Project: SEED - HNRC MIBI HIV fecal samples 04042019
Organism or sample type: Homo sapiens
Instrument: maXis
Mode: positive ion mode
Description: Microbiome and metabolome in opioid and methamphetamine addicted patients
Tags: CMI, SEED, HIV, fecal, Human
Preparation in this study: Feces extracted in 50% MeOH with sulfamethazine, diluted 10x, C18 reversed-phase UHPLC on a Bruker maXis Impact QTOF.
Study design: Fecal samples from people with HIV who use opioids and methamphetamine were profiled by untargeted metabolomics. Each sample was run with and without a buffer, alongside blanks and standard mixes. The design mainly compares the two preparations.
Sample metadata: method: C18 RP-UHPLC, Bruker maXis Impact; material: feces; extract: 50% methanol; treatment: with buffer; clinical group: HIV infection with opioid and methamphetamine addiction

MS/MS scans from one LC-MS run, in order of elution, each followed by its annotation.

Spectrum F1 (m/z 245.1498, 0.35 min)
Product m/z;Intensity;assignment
70.0649;127;C4H8N+
84.0439;53;C4H6NO+
84.0801;20;C5H10N+
100.0764;108;C5H10NO+
101.0804;15;
112.0768;31;
112.1095;13;
114.0551;196;C5H8NO2+
116.0706;39;C5H10NO2+
140.0707;120;C7H10NO2+
148.0965;18;C6H14NO3+ (loss of C5H7NO)
158.0803;31;C7H12NO3+ (loss of C4H9NO)
167.0963;13;
186.0766;16;C8H12NO4+ (loss of C3H9N)
243.1594;30;
245.1490;999;C11H21N2O4+ (precursor)
Likely formula C11H21N2O4 ([M]+, ion C11H21N2O4+).
Possible structures for C11H21N2O4 [M]+ (probability): C[N+](C)(C)C(CO)C(=O)N1CCCC1C(=O)O (in silico), p=0.18 | not listed, p=0.82

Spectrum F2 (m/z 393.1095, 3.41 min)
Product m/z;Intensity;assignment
129.0991;20;
147.0659;86;C6H11O4+
147.1163;12;
148.0737;26;
164.0758;12;
166.0803;13;
170.0563;14;
171.0645;55;C8H11O4+
186.0517;40;
188.0688;56;C9H11NNaO2+
189.0755;22;
190.0840;12;
204.0623;28;
221.0634;16;
250.0150;41;C9H9NNaO4S+
268.0260;89;C9H11NNaO5S+
295.1417;224;C16H20N2NaO2+ (loss of H2O4S)
296.1482;14;
313.1526;999;C16H22N2NaO3+ (loss of SO3)
314.1564;132;
315.1632;21;
390.2399;15;
Likely formula C16H22N2O6S ([M+Na]+, ion C16H22N2NaO6S+).

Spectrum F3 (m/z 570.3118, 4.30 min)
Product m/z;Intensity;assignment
121.0655;73;C8H9O+
161.1325;165;C12H17+
165.0927;62;
255.2121;195;
273.2228;57;
353.1783;458;C19H29O4S+
354.1839;85;
365.2877;119;C23H41OS+
383.2968;77;C23H43O2S+
394.3098;245;C27H40NO+
395.3132;81;
412.3224;813;C27H42NO2+
413.3270;237;
430.3334;316;
431.3343;128;
454.3332;171;C26H48NO3S+
463.2542;285;
464.2576;74;
472.3456;171;
473.3510;92;
490.3490;55;
492.2767;191;C27H42NO5S+ (loss of C2H6O3)
493.2837;73;C24H45O8S+ (loss of C5H3N)
510.2899;999;C27H44NO6S+ (loss of C2H4O2)
511.2930;246;
512.2874;78;
552.2964;94;
570.3109;642;C29H48NO8S+ (precursor)
Likely formula C29H47NO8S ([M+H]+, ion C29H48NO8S+).

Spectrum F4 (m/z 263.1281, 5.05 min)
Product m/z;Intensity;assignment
73.0651;13;
77.0389;68;C6H5+
79.0544;115;C6H7+
80.0588;12;
83.0858;29;
91.0551;20;
105.0444;24;
107.0493;120;C7H7O+
108.0526;11;
125.0598;37;
129.0903;57;C7H13O2+
135.0447;999;C8H7O2+
136.0482;81;
137.0560;17;
The ion is C15H19O4+.

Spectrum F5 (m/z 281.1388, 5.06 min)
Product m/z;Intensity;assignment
73.0638;32;
83.0862;258;C6H11+
87.0421;26;
107.0484;26;
111.0792;30;
129.0912;218;C7H13O2+
135.0443;999;C8H7O2+
136.0505;74;
147.0783;25;
165.0512;25;
201.0483;73;
263.1298;39;
279.0922;68;
Likely formula C15H20O5 ([M+H]+, ion C15H21O5+).
Possible structures for C15H20O5 [M+H]+ (probability): 3-(4-carboxy-4-methylpentoxy)-4-methylbenzoic acid, Cc1ccc(C(=O)O)cc1OCCCC(C)(C)C(=O)O, p=0.13 | not listed, p=0.87

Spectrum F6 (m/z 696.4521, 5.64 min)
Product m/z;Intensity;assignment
89.0603;520;C4H9O2+
119.0867;73;
121.0631;324;
131.0674;155;
133.0857;999;
134.0914;105;
147.0787;243;
149.0957;72;C10H13O+
165.0915;366;C10H13O2+
177.1272;907;C12H17O+
178.1130;125;
203.1426;84;C14H19O+
209.1158;113;
219.1769;77;
221.1527;934;C14H21O2+
222.1571;244;
255.1584;96;C14H23O4+
265.1825;251;C19H23N+•
266.1815;145;
309.1946;75;
413.2729;122;C19H41O9+
435.2409;103;
577.1913;85;
607.1601;72;
679.4301;327;
680.4345;175;
696.4493;508;C34H66NO13+ (precursor)
The ion is C34H66NO13+.

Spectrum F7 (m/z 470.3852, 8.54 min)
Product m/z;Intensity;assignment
80.9498;43;
90.0552;999;C3H8NO2+
97.1018;58;C7H13+
121.1013;47;C9H13+
132.9872;59;
163.1485;187;C12H19+
201.1856;79;C12H25O2+
252.2001;45;
270.2075;395;C15H28NO3+
271.2138;70;
Likely formula C27H51NO5 ([M+H]+, ion C27H52NO5+). Likely class: Carboxylic acids and derivatives.

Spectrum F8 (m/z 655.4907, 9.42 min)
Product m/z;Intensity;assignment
95.0834;28;
96.0207;27;
169.0451;40;
184.8874;28;
215.1776;24;
226.1151;25;
247.1719;31;
247.2438;27;
283.2595;43;
319.1874;98;C17H28NaO4+
320.1912;37;
321.2573;28;
333.2004;26;
341.2084;43;C20H30NaO3+
343.2263;50;C22H31O3+
357.2808;330;
358.2813;66;
376.2595;739;
377.2627;125;
378.2611;26;
619.4365;33;
620.4299;38;
621.3873;31;
621.4449;39;
623.4025;194;
653.3798;29;
653.4692;86;
655.4918;999;C39H68NaO6+ (precursor)
The ion is C39H68NaO6+. Another ion of the same compound would help confirm this.
